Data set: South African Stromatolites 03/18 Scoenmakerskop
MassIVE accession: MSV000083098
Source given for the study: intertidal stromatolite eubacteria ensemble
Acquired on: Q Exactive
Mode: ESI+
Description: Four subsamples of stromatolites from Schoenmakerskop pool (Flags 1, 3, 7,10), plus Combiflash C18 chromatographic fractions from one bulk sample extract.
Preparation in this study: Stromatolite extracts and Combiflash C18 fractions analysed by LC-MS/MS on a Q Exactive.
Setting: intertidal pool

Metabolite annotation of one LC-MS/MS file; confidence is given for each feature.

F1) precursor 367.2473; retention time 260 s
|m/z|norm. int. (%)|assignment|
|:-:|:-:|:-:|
|81.0701|6|C6H9+|
|107.0856|8|C8H11+|
|133.1015|6|C10H13+|
|137.0600|9||
|145.1016|7|C11H13+|
|257.1905|9|C18H25O+ (loss of C3H10O4)|
|275.2011|49|C18H27O2+ (loss of C3H8O3)|
|293.2107|6|C18H29O3+ (loss of C3H6O2)|
|349.2371|18|C21H33O4+ (loss of H2O)|
|367.2456|100|C21H35O5+ (precursor)|
Call: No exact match. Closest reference: FA 18:2;O3 ([M+H-H2O]+ 311.2217), shifted by +56.0262 (+C3H4O). That gives C21H35O5+. The scaffold is a hypothesis.

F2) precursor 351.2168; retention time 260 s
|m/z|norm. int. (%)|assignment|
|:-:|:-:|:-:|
|81.0702|9|C6H9+|
|111.0442|14|C6H7O2+|
|137.0599|100|C8H9O2+|
|151.1120|9|C10H15O+|
|203.1796|11|C15H23+ (loss of C5H8O5)|
|231.1745|14|C16H23O+ (loss of C4H8O4)|
|249.1851|15|C16H25O2+ (loss of C4H6O3)|
|277.1802|43|C17H25O3+ (loss of C3H6O2)|
|295.1908|17|C17H27O4+ (loss of C3H4O)|
|351.2177|13|C20H31O5+ (precursor)|
Call: Ion formula C20H31O5+; adduct and structure open.

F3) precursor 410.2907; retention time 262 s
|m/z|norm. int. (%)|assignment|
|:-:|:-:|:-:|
|81.0701|64|C6H9+|
|91.0543|87|C7H7+|
|117.0700|87|C9H9+|
|129.0698|78|C10H9+|
|131.0857|100|C10H11+|
|143.0856|82|C11H11+|
|169.1014|86|C13H13+|
|183.1169|64|C14H15+|
|185.1328|65|C14H17+|
|209.1326|73|C16H17+|
Call: Ion formula C23H40NO5+; adduct and structure open.

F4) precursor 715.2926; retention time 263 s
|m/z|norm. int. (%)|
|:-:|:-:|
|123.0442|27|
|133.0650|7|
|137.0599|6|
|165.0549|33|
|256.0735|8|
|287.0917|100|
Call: Not annotated.

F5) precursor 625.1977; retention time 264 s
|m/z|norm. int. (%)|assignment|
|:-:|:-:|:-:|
|137.0598|35|C8H9O2+|
|388.1216|44|C26H16N2O2+•|
|403.1447|31|C27H19N2O2+|
|431.1393|100|C28H19N2O3+ (loss of C10H10O4)|
|490.1688|19|C34H22N2O2+•|
|505.1544|44|C34H21N2O3+ (loss of C4H8O4)|
|506.1627|42||
|533.1496|47|C35H21N2O4+ (loss of C3H8O3)|
|534.1579|61||
|593.1706|32|C37H25N2O6+ (loss of CH4O)|
Call: Likely formula C38H28N2O7 ([M+H]+, ion C38H29N2O7+).
Ranked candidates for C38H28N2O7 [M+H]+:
11% COC(c1ccc(O)cc1)C1(OC)C(=O)C(=C2C(=O)C(=Cc3ccc(O)cc3O)c3[nH]c4ccccc4c32)c2c1[nH]c1ccccc21 (in silico)
3% COC(c1ccc(O)cc1)C1(OC)C(=O)C(=C2C(=O)C(=Cc3ccc(O)c(O)c3)c3[nH]c4ccccc4c32)c2c1[nH]c1ccccc21 (in silico)
86% not listed

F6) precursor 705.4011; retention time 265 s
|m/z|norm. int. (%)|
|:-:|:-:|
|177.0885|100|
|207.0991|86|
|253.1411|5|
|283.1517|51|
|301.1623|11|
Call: Unassigned.

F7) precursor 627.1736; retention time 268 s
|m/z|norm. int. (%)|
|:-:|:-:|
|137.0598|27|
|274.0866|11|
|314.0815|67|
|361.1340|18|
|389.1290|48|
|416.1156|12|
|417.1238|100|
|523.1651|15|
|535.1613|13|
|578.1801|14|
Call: No annotation.

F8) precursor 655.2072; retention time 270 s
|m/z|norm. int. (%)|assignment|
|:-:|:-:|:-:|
|121.0288|20|C7H5O2+|
|137.0598|75|C8H9O2+|
|357.1251|24|C22H17N2O3+|
|475.1449|46|C33H19N2O2+ (loss of C6H12O6)|
|476.1515|19|C30H22NO5+ (loss of C9H9NO3)|
|503.1396|53|C34H19N2O3+ (loss of C5H12O5)|
|531.1345|67|C32H21NO7+•|
|563.1603|65|C36H23N2O5+ (loss of C3H8O3)|
|591.1548|37|C37H23N2O6+ (loss of C2H8O2)|
|623.1815|100|C38H27N2O7+ (loss of CH4O)|
Call: Likely formula C39H30N2O8 ([M+H]+, ion C39H31N2O8+).

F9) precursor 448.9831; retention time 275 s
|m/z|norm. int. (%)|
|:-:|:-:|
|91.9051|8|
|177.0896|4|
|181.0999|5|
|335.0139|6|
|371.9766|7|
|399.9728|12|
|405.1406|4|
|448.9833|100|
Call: Not annotated.

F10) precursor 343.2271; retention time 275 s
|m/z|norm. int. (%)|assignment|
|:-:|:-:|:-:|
|93.0700|100|C7H9+|
|95.0492|83|C6H7O+|
|95.0856|45|C7H11+|
|105.0699|59|C8H9+|
|107.0856|54|C8H11+|
|119.0856|68|C9H11+|
|133.1012|57|C10H13+|
|145.1012|65|C11H13+ (loss of C11H18O3)|
|157.1013|46|C12H13+ (loss of C10H18O3)|
|159.1170|61|C12H15+ (loss of C10H16O3)|
Call: Ion formula C22H31O3+; adduct and structure open.

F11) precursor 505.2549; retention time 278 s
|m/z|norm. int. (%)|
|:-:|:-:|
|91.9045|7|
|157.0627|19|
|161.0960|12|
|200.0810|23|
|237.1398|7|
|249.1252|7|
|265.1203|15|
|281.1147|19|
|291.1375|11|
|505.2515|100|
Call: Unknown.

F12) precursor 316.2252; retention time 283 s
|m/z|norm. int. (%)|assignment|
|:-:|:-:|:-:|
|81.0703|2|C6H9+|
|88.0758|7|C4H10NO+|
|95.0855|3|C7H11+|
|100.1120|2|C6H14N+|
|106.0865|3|C4H12NO2+|
|116.0706|3|C5H10NO2+|
|149.0598|12|C9H9O2+ (loss of C9H22NNa)|
|150.0634|11||
|298.1888|2||
|316.2253|100|C18H31NNaO2+ (precursor)|
Call: Ion formula C18H31NNaO2+; adduct and structure open. Another ion of the same compound would help confirm this.

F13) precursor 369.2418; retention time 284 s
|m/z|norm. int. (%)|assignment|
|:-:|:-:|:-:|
|105.0701|58|C8H9+|
|107.0857|61|C8H11+|
|119.0857|92|C9H11+|
|131.0856|100|C10H11+|
|133.1013|73|C10H13+|
|135.0805|68|C9H11O+|
|145.1014|94|C11H13+|
|157.1015|63|C12H13+|
|171.1171|79|C13H15+ (loss of C11H18O3)|
|185.1327|52|C14H17+ (loss of C10H16O3)|
Call: Ion formula C24H33O3+; adduct and structure open.

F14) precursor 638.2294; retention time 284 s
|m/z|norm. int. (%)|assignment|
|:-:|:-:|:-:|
|100.0758|100||
|236.0710|5|C15H10NO2+|
|465.1595|5|C19H29O13+ (loss of C7H11NO4)|
|493.1557|14|C20H29O14+ (loss of C6H11NO3)|
|521.1500|30|C21H29O15+ (loss of C5H11NO2)|
|537.1459|28|C21H29O16+ (loss of C5H11NO)|
|565.1391|26|C22H29O17+ (loss of C4H11N)|
Call: The ion is best explained as C26H40NO17+.

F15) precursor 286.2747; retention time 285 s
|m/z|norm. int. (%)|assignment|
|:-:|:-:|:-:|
|83.0857|14|C6H11+|
|85.1013|17|C6H13+|
|86.0600|6||
|97.1013|14|C7H13+ (loss of C10H23NO2)|
|156.1388|7|C9H18NO+ (loss of C8H18O)|
|226.2534|100|C15H32N+ (loss of C2H4O2)|
|240.2685|5||
|268.2641|40|C17H34NO+ (loss of H2O)|
|269.2107|5||
|286.2761|12|C17H36NO2+ (precursor)|
Call: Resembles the [M+H]+ spectrum of N-(10-hydroxy-10-methylundecyl)acetamide (CC(=O)NCCCCCCCCCC(C)(C)O, m/z 244.2271); the precursor differs by +C3H6. That gives C17H35NO2 ([M+H]+). The scaffold is a hypothesis.

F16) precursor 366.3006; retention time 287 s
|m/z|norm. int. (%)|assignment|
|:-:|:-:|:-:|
|81.0701|8|C6H9+|
|95.0857|8|C7H11+|
|161.1327|17|C12H17+|
|165.1274|12|C11H17O+|
|179.1431|7|C12H19O+ (loss of C10H21NO2)|
|230.0817|6||
|303.2684|27|C21H35O+ (loss of CH5NO2)|
|313.2529|7|C22H33O+ (loss of 2 H2O + NH3)|
|331.2634|100|C22H35O2+ (loss of H2O + NH3)|
|366.3007|9|C22H40NO3+ (precursor)|
Call: Ion formula C22H40NO3+; adduct and structure open.

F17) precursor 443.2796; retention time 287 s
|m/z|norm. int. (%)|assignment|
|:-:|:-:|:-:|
|105.0699|42|C8H9+|
|107.0856|40|C8H11+|
|109.1012|45|C8H13+|
|119.0857|100|C9H11+|
|131.0858|37|C10H11+|
|133.1012|47|C10H13+|
|145.1013|70|C11H13+|
|157.1013|54|C12H13+|
|159.1174|37|C12H15+|
|171.1171|41|C13H15+|
Call: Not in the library, but it fragments like Bufalin (CC12CCC(O)CC1CCC1C2CCC2(C)C(c3ccc(=O)oc3)CCC12O) offset by +56.0262 = +C3H4O. So [M+H]+ of C27H38O5. Treat the relationship as a lead only.

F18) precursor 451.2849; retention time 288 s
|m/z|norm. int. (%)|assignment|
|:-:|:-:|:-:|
|105.0700|37|C8H9+|
|109.0649|100|C7H9O+|
|119.0856|42|C9H11+|
|131.0856|30|C10H11+|
|133.1013|33|C10H13+|
|135.0806|29|C9H11O+|
|145.1013|59|C11H13+|
|157.1014|53|C12H13+|
|171.1170|47|C13H15+|
|195.1171|36|C15H15+|
Call: Ion formula probably C29H39O4+.

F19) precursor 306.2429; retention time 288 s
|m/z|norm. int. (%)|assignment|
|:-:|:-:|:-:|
|76.0760|100|C3H10NO+|
|91.0543|12|C7H7+|
|93.0702|10|C7H9+|
|95.0856|11|C7H11+|
|105.0701|11|C8H9+|
|119.0855|10|C9H11+ (loss of C10H21NO2)|
|133.1016|14|C10H13+ (loss of C9H19NO2)|
|147.1171|10|C11H15+ (loss of C8H17NO2)|
|189.1635|10|C14H21+ (loss of C5H11NO2)|
|306.2423|85|C19H32NO2+ (precursor)|
Call: Ion formula C19H32NO2+; adduct and structure open.

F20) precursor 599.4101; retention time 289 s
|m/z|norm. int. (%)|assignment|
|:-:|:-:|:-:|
|107.0856|35|C8H11+|
|119.0856|33|C9H11+|
|121.1012|44|C9H13+|
|145.1012|32|C11H13+|
|157.1013|32|C12H13+|
|165.0910|47|C10H13O2+|
|221.1534|62|C14H21O2+|
|233.1536|58|C15H21O2+|
|507.3470|90|C33H47O4+ (loss of C7H8)|
|599.4099|100|C40H55O4+ (precursor)|
Call: Ion formula C40H55O4+; adduct and structure open.

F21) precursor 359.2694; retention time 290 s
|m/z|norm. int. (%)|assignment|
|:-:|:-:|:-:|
|130.0653|100|C9H8N+|
|132.0808|7|C9H10N+|
|156.0809|7|C11H10N+|
|186.1852|6|C11H24NO+ (loss of C11H11NO)|
|282.2219|68|C20H28N+ (loss of C2H7NO2)|
|299.2487|34|C20H31N2+ (loss of C2H4O2)|
|341.2592|19|C22H33N2O+ (loss of H2O)|
|359.2686|5|C22H35N2O2+ (precursor)|
Call: Likely formula C22H34N2O2 ([M+H]+, ion C22H35N2O2+).
Ranked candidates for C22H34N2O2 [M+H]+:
20% CCCCCCCCCC(O)C(Cc1c[nH]c2ccccc12)NC(C)=O (in silico)
80% not listed

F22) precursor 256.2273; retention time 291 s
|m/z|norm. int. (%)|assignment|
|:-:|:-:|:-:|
|81.0702|70|C6H9+ (loss of C9H21NO2)|
|83.0857|52|C6H11+ (loss of C9H19NO2)|
|95.0856|100|C7H11+ (loss of C8H19NO2)|
|97.1013|71|C7H13+ (loss of C8H17NO2)|
|109.1013|53|C8H13+ (loss of C7H17NO2)|
|111.1170|36|C8H15+ (loss of C7H15NO2)|
|121.1013|41|C9H13+ (loss of C6H17NO2)|
|203.1796|70|C15H23+ (loss of 2 H2O + NH3)|
|221.1903|47|C15H25O+ (loss of H2O + NH3)|
|256.2272|35|C15H30NO2+ (precursor)|
Call: Ion formula C15H30NO2+; adduct and structure open.

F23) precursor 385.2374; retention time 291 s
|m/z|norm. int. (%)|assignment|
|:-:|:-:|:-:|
|95.0856|59|C7H11+|
|107.0856|66|C8H11+|
|111.0805|58|C7H11O+|
|119.0857|79|C9H11+|
|121.1013|53|C9H13+|
|133.1013|56|C10H13+|
|137.0598|100|C8H9O2+|
|145.1013|57|C11H13+|
|159.1170|46|C12H15+|
|173.1327|62|C13H17+|
Call: Ion formula C24H33O4+; adduct and structure open.

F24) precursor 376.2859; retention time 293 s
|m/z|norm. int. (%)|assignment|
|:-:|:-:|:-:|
|107.0493|100|C7H7O+|
|133.0650|19|C9H9O+|
|168.1022|58|C9H14NO2+|
|358.2747|10|C23H36NO2+ (loss of H2O)|
|376.2858|19|C23H38NO3+ (precursor)|
Call: Ion formula C23H38NO3+; adduct and structure open.

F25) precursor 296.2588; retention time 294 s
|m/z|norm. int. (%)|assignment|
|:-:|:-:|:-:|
|81.0702|87|C6H9+|
|85.1014|27|C6H13+|
|95.0857|100|C7H11+|
|109.1014|59|C8H13+ (loss of C10H21NO2)|
|113.0961|33|C7H13O+ (loss of C11H21NO)|
|121.1014|26|C9H13+ (loss of C9H21NO2)|
|123.1170|31|C9H15+ (loss of C9H19NO2)|
|261.2218|36|C18H29O+ (loss of H2O + NH3)|
|279.2325|92|C18H31O2+ (loss of NH3)|
|296.2609|24|C18H34NO2+ (precursor)|
Call: Ion formula C18H34NO2+; adduct and structure open.

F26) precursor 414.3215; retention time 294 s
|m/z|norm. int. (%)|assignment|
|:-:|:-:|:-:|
|81.0702|6|C6H9+|
|82.0655|20|C5H8N+|
|94.0653|18|C6H8N+|
|98.0966|8|C6H12N+|
|108.0811|7|C7H10N+|
|120.0809|13|C8H10N+|
|126.0915|38|C7H12NO+|
|138.0915|100|C8H12NO+|
|156.1026|12|C8H14NO2+|
|396.3118|15|C23H42NO4+ (loss of H2O)|
Call: Ion formula probably C23H44NO5+.

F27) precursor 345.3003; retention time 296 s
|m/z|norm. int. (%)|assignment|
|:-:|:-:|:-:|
|81.0702|100|C6H9+|
|93.0700|41|C7H9+|
|95.0857|78|C7H11+|
|109.1013|34|C8H13+|
|111.0806|41|C7H11O+|
|123.1169|35|C9H15+|
|135.1171|68|C10H15+|
|141.1275|72|C9H17O+|
|273.2581|47|C20H33+ (loss of H8O4)|
|309.2794|34|C20H37O2+ (loss of 2 H2O)|
Call: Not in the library, but it fragments like 8-hydroxy-8-(3-octyloxiran-2-yl)octanoic acid (CCCCCCCCC1OC1C(O)CCCCCCC(=O)O) offset by +30.0470 = +C2H6. Formula C20H40O4, [M+H]+. The link is tentative.

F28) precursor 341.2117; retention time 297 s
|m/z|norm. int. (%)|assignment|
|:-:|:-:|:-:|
|95.0857|79|C7H11+|
|105.0700|39|C8H9+|
|109.1014|58|C8H13+|
|113.0961|38|C7H13O+|
|121.1012|46|C9H13+|
|133.0649|80|C9H9O+|
|137.0963|100|C9H13O+|
|159.0809|62|C11H11O+ (loss of C11H18O2)|
|215.1435|60|C15H19O+ (loss of C7H10O2)|
|323.2006|38|C22H27O2+ (loss of H2O)|
Call: Ion formula C22H29O3+; adduct and structure open.

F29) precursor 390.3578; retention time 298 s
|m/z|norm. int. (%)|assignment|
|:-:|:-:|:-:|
|86.0604|5|C4H8NO+|
|88.0759|11|C4H10NO+|
|114.0912|1|C6H12NO+|
|130.0865|7|C6H12NO2+|
|216.1958|2|C12H26NO2+ (loss of C10H22O2)|
|242.2126|2||
|244.2269|1|C14H30NO2+ (loss of C8H18O2)|
|260.2225|16|C14H30NO3+ (loss of C8H18O)|
|372.3481|2|C22H46NO3+ (loss of H2O)|
|390.3584|100|C22H48NO4+ (precursor)|
Call: Likely formula C22H47NO4 ([M+H]+, ion C22H48NO4+).
Ranked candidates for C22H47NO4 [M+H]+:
10% 1-[(2-hydroxy-3-octoxypropyl)amino]-3-octoxypropan-2-ol, CCCCCCCCOCC(O)CNCC(O)COCCCCCCCC
90% not listed

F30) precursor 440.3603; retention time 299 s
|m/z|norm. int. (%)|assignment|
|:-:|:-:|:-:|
|85.1014|23|C6H13+|
|89.0599|100|C4H9O2+|
|133.0862|47|C6H13O3+|
|177.1124|13|C8H17O4+|
|187.0283|8||
|229.2175|9|C14H29O2+|
|283.1755|14|C12H27O7+ (loss of C10H23N)|
|372.1673|6||
|400.3602|5||
|423.3329|16|C22H47O7+ (loss of NH3)|
Call: Likely formula C22H46O7 ([M+NH4]+, ion C22H50NO7+).
Ranked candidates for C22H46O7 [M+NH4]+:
45% CCCCCCCCCCOCCOCCOCCOCCOCCOCCO
6% CC(C)CCCCCCCOCCOCCOCCOCCOCCOCCO
49% not listed

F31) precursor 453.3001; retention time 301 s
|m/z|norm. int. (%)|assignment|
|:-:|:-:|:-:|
|93.0700|98|C7H9+|
|107.0857|53|C8H11+|
|119.0857|100|C9H11+|
|133.1014|66|C10H13+|
|139.0756|56|C8H11O2+|
|145.1013|68|C11H13+|
|157.1015|81|C12H13+|
|159.1171|74|C12H15+|
|171.1172|54|C13H15+|
|173.1328|52|C13H17+|
Call: Ion formula C29H41O4+; adduct and structure open.

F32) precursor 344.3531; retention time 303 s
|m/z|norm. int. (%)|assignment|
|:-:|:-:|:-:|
|100.1122|12|C6H14N+|
|105.0337|1||
|130.1225|1|C7H16NO+|
|130.1593|1|C8H20N+|
|142.1593|17|C9H20N+|
|163.0754|1||
|168.1749|6|C11H22N+ (loss of C10H24O2)|
|186.1855|10|C11H24NO+ (loss of C10H22O)|
|326.3432|1|C21H44NO+ (loss of H2O)|
|344.3530|100|C21H46NO2+ (precursor)|
Call: Likely formula C21H45NO2 ([M+H]+, ion C21H46NO2+).
Ranked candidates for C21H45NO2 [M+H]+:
11% CCCCCCCCCCOCC(O)CN(CCCC)CCCC (in silico)
89% not listed

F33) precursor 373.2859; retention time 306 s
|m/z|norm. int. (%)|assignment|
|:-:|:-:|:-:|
|130.0653|100|C9H8N+|
|132.0809|6|C9H10N+|
|156.0811|9|C11H10N+|
|170.0965|5|C12H12N+|
|200.2011|5|C12H26NO+ (loss of C11H11NO)|
|296.2377|75|C21H30N+ (loss of C2H7NO2)|
|313.2644|35|C21H33N2+ (loss of C2H4O2)|
|355.2751|21|C23H35N2O+ (loss of H2O)|
Call: Likely formula C23H36N2O2 ([M+H]+, ion C23H37N2O2+). Likely class: Indoles and derivatives.
Ranked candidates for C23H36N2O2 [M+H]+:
20% CCCCCCCCCCC(O)C(Cc1c[nH]c2ccccc12)NC(C)=O (in silico)
80% not listed

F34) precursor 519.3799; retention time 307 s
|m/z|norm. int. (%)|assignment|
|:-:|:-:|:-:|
|93.0701|35|C7H9+|
|125.0963|100|C8H13O+|
|142.1228|95|C8H16NO+|
|153.0913|98|C9H13O2+|
|163.1483|30|C12H19+|
|170.1179|55|C9H16NO2+|
|191.1433|41|C13H19O+|
|332.2589|24|C21H34NO2+ (loss of C9H17NO3)|
|350.2697|35|C21H36NO3+ (loss of C9H15NO2)|
|519.3799|94|C30H51N2O5+ (precursor)|
Call: Ion formula C30H51N2O5+; adduct and structure open.

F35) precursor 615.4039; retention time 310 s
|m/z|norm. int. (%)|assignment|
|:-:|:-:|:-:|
|109.1015|28|C8H13+|
|119.0858|41|C9H11+|
|121.1013|30|C9H13+|
|133.1013|27|C10H13+|
|135.0805|32|C9H11O+|
|157.1013|33|C12H13+|
|171.1175|30|C13H15+|
|237.1488|33|C14H21O3+|
|523.3427|100|C33H47O5+ (loss of C7H8)|
|615.4080|70|C40H55O5+ (precursor)|
Call: Ion formula C40H55O5+; adduct and structure open.

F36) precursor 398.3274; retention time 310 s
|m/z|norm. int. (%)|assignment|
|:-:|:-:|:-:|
|84.0809|7|C5H10N+|
|94.0654|6|C6H8N+|
|95.0493|7|C6H7O+|
|112.0759|44|C6H10NO+|
|130.0866|29|C6H12NO2+|
|154.0867|7|C8H12NO2+|
|172.0970|14|C8H14NO3+|
|362.3069|5|C23H40NO2+ (loss of 2 H2O)|
|380.3163|21|C23H42NO3+ (loss of H2O)|
|398.3276|100|C23H44NO4+ (precursor)|
Call: Ion formula probably C23H44NO4+.

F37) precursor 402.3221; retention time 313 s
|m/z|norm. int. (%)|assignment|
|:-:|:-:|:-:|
|84.0810|6|C5H10N+|
|94.0652|6|C6H8N+|
|95.0492|5|C6H7O+|
|112.0759|39|C6H10NO+|
|130.0865|17|C6H12NO2+|
|366.3011|8|C22H40NO3+ (loss of 2 H2O)|
|384.3115|100|C22H42NO4+ (loss of H2O)|
Call: Likely formula C22H43NO5 ([M+H]+, ion C22H44NO5+).

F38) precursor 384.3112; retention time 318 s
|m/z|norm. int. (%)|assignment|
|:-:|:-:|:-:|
|84.0810|8|C5H10N+|
|86.0602|4|C4H8NO+|
|94.0653|9|C6H8N+|
|95.0493|9|C6H7O+|
|112.0758|45|C6H10NO+|
|130.0864|20|C6H12NO2+|
|272.2581|3|C16H34NO2+ (loss of C6H8O2)|
|348.2906|3|C22H38NO2+ (loss of 2 H2O)|
|366.3007|10|C22H40NO3+ (loss of H2O)|
|384.3113|100|C22H42NO4+ (precursor)|
Call: Ion formula C22H42NO4+; adduct and structure open.
